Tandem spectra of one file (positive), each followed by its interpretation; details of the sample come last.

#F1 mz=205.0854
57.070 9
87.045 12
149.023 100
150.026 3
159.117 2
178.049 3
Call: Composition C12H13O3+; not identified further. RT 9.9 min.
Assigned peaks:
m/z 149.023 C8H5O3+ (C4H8 lost)
m/z 87.045 C4H7O2+ (C8H6O lost)
m/z 57.070 C4H9+ (C8H4O3 lost)

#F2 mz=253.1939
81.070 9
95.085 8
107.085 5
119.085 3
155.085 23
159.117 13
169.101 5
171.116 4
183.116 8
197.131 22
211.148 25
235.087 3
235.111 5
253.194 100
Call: Composition C19H25+; not identified further. RT 9.7 min.
Assigned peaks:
m/z 253.194 C19H25+ (precursor)
m/z 211.148 C16H19+ (C3H6 lost)
m/z 197.131 C15H17+ (C4H8 lost)
m/z 183.116 C14H15+ (C5H10 lost)
m/z 171.116 C13H15+ (C6H10 lost)
m/z 169.101 C13H13+ (C6H12 lost)
m/z 159.117 C12H15+ (C7H10 lost)
m/z 155.085 C12H11+ (C7H14 lost)
m/z 119.085 C9H11+ (C10H14 lost)
m/z 107.085 C8H11+ (C11H14 lost)
m/z 95.085 C7H11+ (C12H14 lost)
m/z 81.070 C6H9+ (C13H16 lost)

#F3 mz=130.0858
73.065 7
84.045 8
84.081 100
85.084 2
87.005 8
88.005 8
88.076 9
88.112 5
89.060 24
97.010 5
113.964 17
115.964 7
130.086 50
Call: Ion C6H12NO2+, likely [M+H]+ of C6H11NO2; structure open. Class: Carboxylic acids and derivatives. RT 9.8 min.
Assigned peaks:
m/z 130.086 C6H12NO2+ (precursor)
m/z 89.060 C4H9O2+ (C2H3N lost)
m/z 88.076 C4H10NO+ (C2H2O lost)
m/z 84.081 C5H10N+ (CH2O2 lost)
m/z 84.045 C4H6NO+ (C2H6O lost)
m/z 73.065 C4H9O+ (C2H3NO lost)
Chance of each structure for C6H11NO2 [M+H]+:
Pipecolic acid, O=C(O)C1CCCCN1: 19%
cycloleucine, NC1(C(=O)O)CCCC1: 7%
N-Methyl-L-proline, CN1CCCC1C(=O)O: 4%
2-iminohexanoic acid, CCCCC(=N)C(=O)O: 4%
other: 66%

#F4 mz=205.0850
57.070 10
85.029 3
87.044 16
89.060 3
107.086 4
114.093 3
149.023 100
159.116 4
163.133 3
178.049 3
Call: Composition C12H13O3+; not identified further. RT 9.7 min.
Assigned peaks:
m/z 149.023 C8H5O3+ (C4H8 lost)
m/z 87.044 C4H7O2+ (C8H6O lost)
m/z 57.070 C4H9+ (C8H4O3 lost)

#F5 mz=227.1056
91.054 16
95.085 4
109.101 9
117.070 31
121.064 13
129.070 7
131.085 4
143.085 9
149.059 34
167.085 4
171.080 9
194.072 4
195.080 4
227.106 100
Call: Composition C15H15O2+; not identified further. RT 9.7 min.
Assigned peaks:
m/z 227.106 C15H15O2+ (precursor)
m/z 195.080 C14H11O+ (CH4O lost)
m/z 194.072 C14H10O+•
m/z 171.080 C12H11O+ (C3H4O lost)
m/z 167.085 C13H11+ (C2H4O2 lost)
m/z 149.059 C9H9O2+ (C6H6 lost)
m/z 143.085 C11H11+ (C4H4O2 lost)
m/z 131.085 C10H11+ (C5H4O2 lost)
m/z 129.070 C10H9+ (C5H6O2 lost)
m/z 121.064 C8H9O+ (C7H6O lost)
m/z 117.070 C9H9+ (C6H6O2 lost)
m/z 95.085 C7H11+ (C8H4O2 lost)
m/z 91.054 C7H7+ (C8H8O2 lost)

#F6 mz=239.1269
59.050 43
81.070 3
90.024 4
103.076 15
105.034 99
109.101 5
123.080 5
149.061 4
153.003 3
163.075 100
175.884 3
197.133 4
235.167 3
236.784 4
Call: Ion C13H19O4+, likely [M+H]+ of C13H18O4; structure open. RT 9.6 min.
Assigned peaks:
m/z 163.075 C10H11O2+ (C3H8O2 lost)
m/z 123.080 C8H11O+ (C5H8O3 lost)
m/z 109.101 C8H13+ (C5H6O4 lost)
m/z 105.034 C7H5O+ (C6H14O3 lost)
m/z 103.076 C5H11O2+ (C8H8O2 lost)
m/z 59.050 C3H7O+ (C10H12O3 lost)
Chance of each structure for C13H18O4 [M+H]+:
2-[2-(2-methoxyethoxy)ethoxy]-1-phenylethanone, COCCOCCOCC(=O)c1ccccc1: 14%
1-(2-hydroxypropoxy)propan-2-yl benzoate, CC(O)COCC(C)OC(=O)c1ccccc1: 9%
other: 77%

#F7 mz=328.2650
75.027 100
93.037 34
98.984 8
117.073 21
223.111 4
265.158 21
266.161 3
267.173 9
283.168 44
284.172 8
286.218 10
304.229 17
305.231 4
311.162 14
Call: No confident match or formula. RT 9.7 min.

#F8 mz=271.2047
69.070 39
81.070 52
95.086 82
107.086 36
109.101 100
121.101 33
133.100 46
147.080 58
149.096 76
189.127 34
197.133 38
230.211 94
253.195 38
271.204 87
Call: Composition C19H27O+; not identified further. RT 9.8 min.
Assigned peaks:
m/z 271.204 C19H27O+ (precursor)
m/z 253.195 C19H25+ (H2O lost)
m/z 197.133 C15H17+ (C4H10O lost)
m/z 189.127 C13H17O+ (C6H10 lost)
m/z 149.096 C10H13O+ (C9H14 lost)
m/z 147.080 C10H11O+ (C9H16 lost)
m/z 133.100 C10H13+ (C9H14O lost)
m/z 121.101 C9H13+ (C10H14O lost)
m/z 109.101 C8H13+ (C11H14O lost)
m/z 107.086 C8H11+ (C11H16O lost)
m/z 95.086 C7H11+ (C12H16O lost)
m/z 81.070 C6H9+ (C13H18O lost)
m/z 69.070 C5H9+

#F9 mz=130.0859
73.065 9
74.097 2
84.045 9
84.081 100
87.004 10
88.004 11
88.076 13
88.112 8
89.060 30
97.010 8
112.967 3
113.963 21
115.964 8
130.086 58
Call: Ion C6H12NO2+, likely [M+H]+ of C6H11NO2; structure open. Class: Carboxylic acids and derivatives. RT 9.6 min.
Assigned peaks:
m/z 130.086 C6H12NO2+ (precursor)
m/z 89.060 C4H9O2+ (C2H3N lost)
m/z 88.076 C4H10NO+ (C2H2O lost)
m/z 84.081 C5H10N+ (CH2O2 lost)
m/z 84.045 C4H6NO+ (C2H6O lost)
m/z 73.065 C4H9O+ (C2H3NO lost)
Chance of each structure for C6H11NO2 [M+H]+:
Pipecolic acid, O=C(O)C1CCCCN1: 19%
cycloleucine, NC1(C(=O)O)CCCC1: 7%
N-Methyl-L-proline, CN1CCCC1C(=O)O: 4%
2-iminohexanoic acid, CCCCC(=N)C(=O)O: 4%
other: 66%

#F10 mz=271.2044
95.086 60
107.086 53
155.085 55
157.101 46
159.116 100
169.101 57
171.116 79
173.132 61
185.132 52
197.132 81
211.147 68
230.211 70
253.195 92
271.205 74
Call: Composition C19H27O+; not identified further. Class: Steroids and steroid derivatives. RT 9.5 min.
Assigned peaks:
m/z 271.205 C19H27O+ (precursor)
m/z 253.195 C19H25+ (H2O lost)
m/z 211.147 C16H19+ (C3H8O lost)
m/z 197.132 C15H17+ (C4H10O lost)
m/z 185.132 C14H17+ (C5H10O lost)
m/z 173.132 C13H17+ (C6H10O lost)
m/z 171.116 C13H15+ (C6H12O lost)
m/z 169.101 C13H13+ (C6H14O lost)
m/z 159.116 C12H15+ (C7H12O lost)
m/z 157.101 C12H13+ (C7H14O lost)
m/z 155.085 C12H11+ (C7H16O lost)
m/z 107.086 C8H11+ (C11H16O lost)
m/z 95.086 C7H11+ (C12H16O lost)

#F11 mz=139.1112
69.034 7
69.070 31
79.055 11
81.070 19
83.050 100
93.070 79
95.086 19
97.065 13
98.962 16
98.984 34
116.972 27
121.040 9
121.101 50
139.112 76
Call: Composition C9H15O+; not identified further. RT 9.9 min.
Assigned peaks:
m/z 139.112 C9H15O+ (precursor)
m/z 121.101 C9H13+ (H2O lost)
m/z 97.065 C6H9O+ (C3H6 lost)
m/z 95.086 C7H11+ (C2H4O lost)
m/z 93.070 C7H9+ (C2H6O lost)
m/z 83.050 C5H7O+ (C4H8 lost)
m/z 81.070 C6H9+ (C3H6O lost)
m/z 79.055 C6H7+ (C3H8O lost)
m/z 69.070 C5H9+ (C4H6O lost)
m/z 69.034 C4H5O+ (C5H10 lost)
Chance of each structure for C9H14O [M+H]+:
2,4-Nonadienal, CCCCC=CC=CC=O: 15%
Isophorone, CC1=CC(=O)CC(C)(C)C1: 10%
CC(C)C1C=CC(=O)CC1: 4%
other: 71%

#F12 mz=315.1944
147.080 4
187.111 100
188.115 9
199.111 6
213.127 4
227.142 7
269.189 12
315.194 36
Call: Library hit: 1,4a-dimethyl-9-oxo-7-propan-2-yl-3,4,10,10a-tetrahydro-2H-phenanthrene-1-carboxylic acid; C20H26O3; [M+H]+; CC(C)c1ccc2c(c1)C(=O)CC1C(C)(C(=O)O)CCCC21C. Class: Lipids and lipid-like molecules > Prenol lipids. RT 9.7 min.
Assigned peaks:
m/z 315.194 C20H27O3+ (precursor)
m/z 269.189 C19H25O+ (CH2O2 lost)
m/z 227.142 C16H19O+ (C4H8O2 lost)
m/z 213.127 C15H17O+ (C5H10O2 lost)
m/z 199.111 C14H15O+ (C6H12O2 lost)
m/z 187.111 C13H15O+ (C7H12O2 lost)
m/z 147.080 C10H11O+ (C10H16O2 lost)

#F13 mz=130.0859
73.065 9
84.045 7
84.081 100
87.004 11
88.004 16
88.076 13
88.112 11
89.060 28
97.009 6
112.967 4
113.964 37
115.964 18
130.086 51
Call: Ion C6H12NO2+, likely [M+H]+ of C6H11NO2; structure open. Class: Carboxylic acids and derivatives. RT 9.9 min.
Assigned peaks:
m/z 130.086 C6H12NO2+ (precursor)
m/z 89.060 C4H9O2+ (C2H3N lost)
m/z 88.076 C4H10NO+ (C2H2O lost)
m/z 84.081 C5H10N+ (CH2O2 lost)
m/z 84.045 C4H6NO+ (C2H6O lost)
m/z 73.065 C4H9O+ (C2H3NO lost)
Chance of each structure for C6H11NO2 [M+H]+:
Pipecolic acid, O=C(O)C1CCCCN1: 19%
cycloleucine, NC1(C(=O)O)CCCC1: 7%
N-Methyl-L-proline, CN1CCCC1C(=O)O: 4%
2-iminohexanoic acid, CCCCC(=N)C(=O)O: 4%
other: 66%

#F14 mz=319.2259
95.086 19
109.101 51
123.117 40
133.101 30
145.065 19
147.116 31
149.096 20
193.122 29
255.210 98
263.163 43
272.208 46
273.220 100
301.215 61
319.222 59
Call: No confident match or formula. RT 9.9 min.

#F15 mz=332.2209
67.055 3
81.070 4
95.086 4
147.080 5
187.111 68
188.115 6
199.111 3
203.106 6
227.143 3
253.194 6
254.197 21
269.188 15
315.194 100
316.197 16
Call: Composition C20H30NO3+; not identified further. RT 9.9 min.
Assigned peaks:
m/z 315.194 C20H27O3+ (NH3 lost)
m/z 269.188 C19H25O+ (CH5NO2 lost)
m/z 253.194 C19H25+ (CH5NO3 lost)
m/z 203.106 C13H15O2+ (C7H15NO lost)
m/z 187.111 C13H15O+ (C7H15NO2 lost)
m/z 147.080 C10H11O+ (C10H19NO2 lost)
m/z 81.070 C6H9+

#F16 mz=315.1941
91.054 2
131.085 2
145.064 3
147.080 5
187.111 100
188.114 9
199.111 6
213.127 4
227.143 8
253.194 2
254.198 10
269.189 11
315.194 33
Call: [M+H]+ of 1,4a-dimethyl-9-oxo-7-propan-2-yl-3,4,10,10a-tetrahydro-2H-phenanthrene-1-carboxylic acid (C20H26O3); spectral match. CC(C)c1ccc2c(c1)C(=O)CC1C(C)(C(=O)O)CCCC21C. Belongs to Lipids and lipid-like molecules > Prenol lipids. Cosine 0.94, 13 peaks. May be an in-source fragment of F15. RT 9.9 min.
Assigned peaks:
m/z 315.194 C20H27O3+ (precursor)
m/z 269.189 C19H25O+ (CH2O2 lost)
m/z 227.143 C16H19O+ (C4H8O2 lost)
m/z 213.127 C15H17O+ (C5H10O2 lost)
m/z 199.111 C14H15O+ (C6H12O2 lost)
m/z 187.111 C13H15O+ (C7H12O2 lost)
m/z 147.080 C10H11O+ (C10H16O2 lost)
m/z 145.064 C10H9O+ (C10H18O2 lost)
m/z 131.085 C10H11+ (C10H16O3 lost)

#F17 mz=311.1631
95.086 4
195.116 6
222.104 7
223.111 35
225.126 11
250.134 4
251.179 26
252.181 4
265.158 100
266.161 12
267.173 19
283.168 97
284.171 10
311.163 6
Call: Composition C20H23O3+; not identified further. RT 9.8 min.
Assigned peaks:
m/z 311.163 C20H23O3+ (precursor)
m/z 283.168 C19H23O2+ (CO lost)
m/z 267.173 C19H23O+ (CO2 lost)
m/z 265.158 C19H21O+ (CH2O2 lost)
m/z 225.126 C16H17O+ (C4H6O2 lost)
m/z 223.111 C16H15O+ (C4H8O2 lost)
m/z 195.116 C15H15+ (C5H8O3 lost)
m/z 95.086 C7H11+

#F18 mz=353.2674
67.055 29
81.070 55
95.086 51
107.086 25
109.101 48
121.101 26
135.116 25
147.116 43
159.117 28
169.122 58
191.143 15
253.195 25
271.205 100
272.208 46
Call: Ion C21H37O4+, likely [M+H]+ of C21H36O4; structure open. RT 9.5 min.
Assigned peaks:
m/z 271.205 C19H27O+ (C2H10O3 lost)
m/z 253.195 C19H25+ (C2H12O4 lost)
m/z 191.143 C13H19O+ (C8H18O3 lost)
m/z 169.122 C10H17O2+ (C11H20O2 lost)
m/z 159.117 C12H15+ (C9H22O4 lost)
m/z 147.116 C11H15+
m/z 135.116 C10H15+
m/z 121.101 C9H13+
m/z 109.101 C8H13+
m/z 107.086 C8H11+
m/z 95.086 C7H11+
m/z 81.070 C6H9+
m/z 67.055 C5H7+

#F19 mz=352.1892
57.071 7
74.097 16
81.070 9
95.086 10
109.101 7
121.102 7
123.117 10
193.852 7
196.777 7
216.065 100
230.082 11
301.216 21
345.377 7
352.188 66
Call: Tentative composition C22H26NO3+. RT 10.0 min.
Assigned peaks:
m/z 352.188 C22H26NO3+ (precursor)
m/z 230.082 C13H12NO3+ (C9H14 lost)
m/z 216.065 C12H10NO3+ (C10H16 lost)
m/z 123.117 C9H15+
m/z 121.102 C9H13+
m/z 109.101 C8H13+
m/z 95.086 C7H11+
m/z 81.070 C6H9+
m/z 74.097 C4H12N+
m/z 57.071 C4H9+

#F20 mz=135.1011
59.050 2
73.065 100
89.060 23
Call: Composition C6H15O3+; not identified further. Class: Organooxygen compounds. RT 9.6 min.
Assigned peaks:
m/z 89.060 C4H9O2+ (C2H6O lost)
m/z 73.065 C4H9O+ (C2H6O2 lost)

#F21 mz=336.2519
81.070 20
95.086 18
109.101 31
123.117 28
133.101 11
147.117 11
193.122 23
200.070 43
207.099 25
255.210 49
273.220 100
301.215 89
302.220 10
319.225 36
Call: Composition C20H34NO3+; not identified further. Class: Prenol lipids. RT 9.9 min.
Assigned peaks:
m/z 319.225 C20H31O3+ (NH3 lost)
m/z 301.215 C20H29O2+ (H2O + NH3 lost)
m/z 273.220 C19H29O+ (CH5NO2 lost)
m/z 255.210 C19H27+ (CH7NO3 lost)
m/z 193.122 C12H17O2+ (C8H17NO lost)
m/z 147.117 C11H15+ (C9H19NO3 lost)
m/z 133.101 C10H13+
m/z 123.117 C9H15+
m/z 109.101 C8H13+
m/z 95.086 C7H11+
m/z 81.070 C6H9+

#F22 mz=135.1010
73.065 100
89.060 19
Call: Composition C6H15O3+; not identified further. Class: Organooxygen compounds. RT 10.0 min.
Assigned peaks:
m/z 89.060 C4H9O2+ (C2H6O lost)
m/z 73.065 C4H9O+ (C2H6O2 lost)

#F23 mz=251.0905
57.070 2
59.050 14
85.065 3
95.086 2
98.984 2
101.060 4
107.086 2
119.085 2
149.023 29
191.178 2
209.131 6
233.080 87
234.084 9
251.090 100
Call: Ion C13H15O5+, likely [M+H]+ of C13H14O5; structure open. RT 9.9 min.
Assigned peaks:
m/z 251.090 C13H15O5+ (precursor)
m/z 233.080 C13H13O4+ (H2O lost)
m/z 149.023 C8H5O3+ (C5H10O2 lost)
m/z 101.060 C5H9O2+ (C8H6O3 lost)
m/z 59.050 C3H7O+ (C10H8O4 lost)
Chance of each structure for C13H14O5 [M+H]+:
Citrinin, CC1=c2c(C)c(O)c(C(=O)O)c(O)c2=COC1C: 29%
4-(1,3-benzodioxol-5-yl)-3,3-dimethyl-4-oxobutanoic acid, CC(C)(CC(=O)O)C(=O)c1ccc2c(c1)OCO2: 5%
4-(1,3-benzodioxol-5-yl)-2,3-dimethyl-4-oxobutanoic acid, CC(C(=O)O)C(C)C(=O)c1ccc2c(c1)OCO2: 5%
4-(1,3-benzodioxol-5-yl)-2,2-dimethyl-4-oxobutanoic acid, CC(C)(CC(=O)c1ccc2c(c1)OCO2)C(=O)O: 5%
other: 56%

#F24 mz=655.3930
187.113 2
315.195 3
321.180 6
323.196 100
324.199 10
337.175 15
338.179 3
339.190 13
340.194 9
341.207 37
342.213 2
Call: Unassigned. RT 9.6 min.

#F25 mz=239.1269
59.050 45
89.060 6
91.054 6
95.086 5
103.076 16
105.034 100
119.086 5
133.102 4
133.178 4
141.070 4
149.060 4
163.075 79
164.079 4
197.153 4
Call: Ion C13H19O4+, likely [M+H]+ of C13H18O4; structure open. RT 9.8 min.
Assigned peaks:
m/z 163.075 C10H11O2+ (C3H8O2 lost)
m/z 149.060 C9H9O2+ (C4H10O2 lost)
m/z 133.102 C10H13+ (C3H6O4 lost)
m/z 119.086 C9H11+ (C4H8O4 lost)
m/z 105.034 C7H5O+ (C6H14O3 lost)
m/z 103.076 C5H11O2+ (C8H8O2 lost)
m/z 95.086 C7H11+ (C6H8O4 lost)
m/z 91.054 C7H7+ (C6H12O4 lost)
m/z 89.060 C4H9O2+ (C9H10O2 lost)
m/z 59.050 C3H7O+ (C10H12O3 lost)
Chance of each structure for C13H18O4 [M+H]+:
2-[2-(2-methoxyethoxy)ethoxy]-1-phenylethanone, COCCOCCOCC(=O)c1ccccc1: 14%
1-(2-hydroxypropoxy)propan-2-yl benzoate, CC(O)COCC(C)OC(=O)c1ccccc1: 9%
other: 77%

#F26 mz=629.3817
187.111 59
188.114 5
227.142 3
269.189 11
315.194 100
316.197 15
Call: Composition C40H53O6+; not identified further. Class: Prenol lipids. RT 9.6 min.
Assigned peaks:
m/z 315.194 C20H27O3+
m/z 269.189 C19H25O+
m/z 187.111 C13H15O+

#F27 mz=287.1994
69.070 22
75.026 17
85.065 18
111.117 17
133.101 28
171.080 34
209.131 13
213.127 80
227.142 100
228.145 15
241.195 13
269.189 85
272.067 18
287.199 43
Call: Composition C19H27O2+; not identified further. RT 9.7 min.
Assigned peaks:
m/z 287.199 C19H27O2+ (precursor)
m/z 269.189 C19H25O+ (H2O lost)
m/z 241.195 C18H25+ (CH2O2 lost)
m/z 227.142 C16H19O+ (C3H8O lost)
m/z 213.127 C15H17O+ (C4H10O lost)
m/z 209.131 C16H17+ (C3H10O2 lost)
m/z 171.080 C12H11O+ (C7H16O lost)
m/z 133.101 C10H13+ (C9H14O2 lost)
m/z 111.117 C8H15+ (C11H12O2 lost)
m/z 85.065 C5H9O+
m/z 69.070 C5H9+

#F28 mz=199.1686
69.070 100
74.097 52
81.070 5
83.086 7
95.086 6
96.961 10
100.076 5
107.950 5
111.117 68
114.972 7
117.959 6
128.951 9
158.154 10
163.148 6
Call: Ion C12H23O2+, likely [M+H]+ of C12H22O2; structure open. RT 9.8 min.
Assigned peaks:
m/z 163.148 C12H19+ (2 H2O lost)
m/z 111.117 C8H15+ (C4H8O2 lost)
m/z 95.086 C7H11+ (C5H12O2 lost)
m/z 83.086 C6H11+ (C6H12O2 lost)
m/z 81.070 C6H9+ (C6H14O2 lost)
m/z 69.070 C5H9+ (C7H14O2 lost)

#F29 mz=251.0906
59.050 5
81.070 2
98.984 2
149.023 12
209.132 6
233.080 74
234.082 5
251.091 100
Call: Ion C13H15O5+, likely [M+H]+ of C13H14O5; structure open. RT 9.7 min.
Assigned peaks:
m/z 251.091 C13H15O5+ (precursor)
m/z 233.080 C13H13O4+ (H2O lost)
m/z 149.023 C8H5O3+ (C5H10O2 lost)
m/z 59.050 C3H7O+ (C10H8O4 lost)
Chance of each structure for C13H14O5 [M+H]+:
Citrinin, CC1=c2c(C)c(O)c(C(=O)O)c(O)c2=COC1C: 29%
4-(1,3-benzodioxol-5-yl)-3,3-dimethyl-4-oxobutanoic acid, CC(C)(CC(=O)O)C(=O)c1ccc2c(c1)OCO2: 5%
4-(1,3-benzodioxol-5-yl)-2,3-dimethyl-4-oxobutanoic acid, CC(C(=O)O)C(C)C(=O)c1ccc2c(c1)OCO2: 5%
4-(1,3-benzodioxol-5-yl)-2,2-dimethyl-4-oxobutanoic acid, CC(C)(CC(=O)c1ccc2c(c1)OCO2)C(=O)O: 5%
other: 56%

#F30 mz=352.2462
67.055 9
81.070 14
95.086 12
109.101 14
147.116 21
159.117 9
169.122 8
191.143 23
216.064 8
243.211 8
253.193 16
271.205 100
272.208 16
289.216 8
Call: Ion C20H34NO4+, likely [M+NH4]+ of C20H30O4; structure open. RT 9.5 min.
Assigned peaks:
m/z 289.216 C19H29O2+ (CH5NO2 lost)
m/z 271.205 C19H27O+ (CH7NO3 lost)
m/z 243.211 C18H27+ (C2H7NO4 lost)
m/z 191.143 C13H19O+ (C7H15NO3 lost)
m/z 169.122 C10H17O2+ (C10H17NO2 lost)
m/z 159.117 C12H15+ (C8H19NO4 lost)
m/z 147.116 C11H15+
m/z 109.101 C8H13+
m/z 95.086 C7H11+
m/z 81.070 C6H9+
m/z 67.055 C5H7+

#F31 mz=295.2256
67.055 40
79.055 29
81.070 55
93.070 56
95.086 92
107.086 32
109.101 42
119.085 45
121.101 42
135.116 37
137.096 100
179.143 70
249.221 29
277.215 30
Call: Composition C18H31O3+; not identified further. RT 9.9 min.
Assigned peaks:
m/z 277.215 C18H29O2+ (H2O lost)
m/z 249.221 C17H29O+ (CH2O2 lost)
m/z 179.143 C12H19O+ (C6H12O2 lost)
m/z 137.096 C9H13O+ (C9H18O2 lost)
m/z 135.116 C10H15+ (C8H16O3 lost)
m/z 121.101 C9H13+ (C9H18O3 lost)
m/z 119.085 C9H11+ (C9H20O3 lost)
m/z 109.101 C8H13+ (C10H18O3 lost)
m/z 107.086 C8H11+ (C10H20O3 lost)
m/z 95.086 C7H11+
m/z 93.070 C7H9+
m/z 81.070 C6H9+
m/z 79.055 C6H7+
m/z 67.055 C5H7+

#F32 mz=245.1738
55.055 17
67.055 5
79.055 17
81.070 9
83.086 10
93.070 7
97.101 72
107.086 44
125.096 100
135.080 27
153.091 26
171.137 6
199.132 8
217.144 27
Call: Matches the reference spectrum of Diethyl azelate. Formula C13H24O4, ion [M+H]+, structure CCOC(=O)CCCCCCCC(=O)OCC. Belongs to Lipids and lipid-like molecules / Fatty Acyls. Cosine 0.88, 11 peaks. RT 9.6 min.
Assigned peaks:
m/z 217.144 C11H21O4+ (C2H4 lost)
m/z 199.132 C11H19O3+ (C2H6O lost)
m/z 171.137 C10H19O2+ (C3H6O2 lost)
m/z 125.096 C8H13O+ (C5H12O3 lost)
m/z 107.086 C8H11+ (C5H14O4 lost)
m/z 97.101 C7H13+ (C6H12O4 lost)
m/z 93.070 C7H9+ (C6H16O4 lost)
m/z 83.086 C6H11+ (C7H14O4 lost)
m/z 81.070 C6H9+ (C7H16O4 lost)

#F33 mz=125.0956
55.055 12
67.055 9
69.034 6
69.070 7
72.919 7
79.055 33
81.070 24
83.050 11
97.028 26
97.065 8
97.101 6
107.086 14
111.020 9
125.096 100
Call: Composition C8H13O+; not identified further. Possibly formed in the source. RT 9.5 min.
Assigned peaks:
m/z 125.096 C8H13O+ (precursor)
m/z 107.086 C8H11+ (H2O lost)
m/z 97.101 C7H13+ (CO lost)
m/z 97.065 C6H9O+ (C2H4 lost)
m/z 83.050 C5H7O+ (C3H6 lost)
m/z 81.070 C6H9+ (C2H4O lost)
m/z 79.055 C6H7+ (C2H6O lost)
m/z 69.070 C5H9+ (C3H4O lost)
m/z 69.034 C4H5O+ (C4H8 lost)
m/z 67.055 C5H7+ (C3H6O lost)
m/z 55.055 C4H7+ (C4H6O lost)

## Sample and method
Organisms in the study include: Bacteria, Fungi
Acquired on: Q Exactive Plus
Sample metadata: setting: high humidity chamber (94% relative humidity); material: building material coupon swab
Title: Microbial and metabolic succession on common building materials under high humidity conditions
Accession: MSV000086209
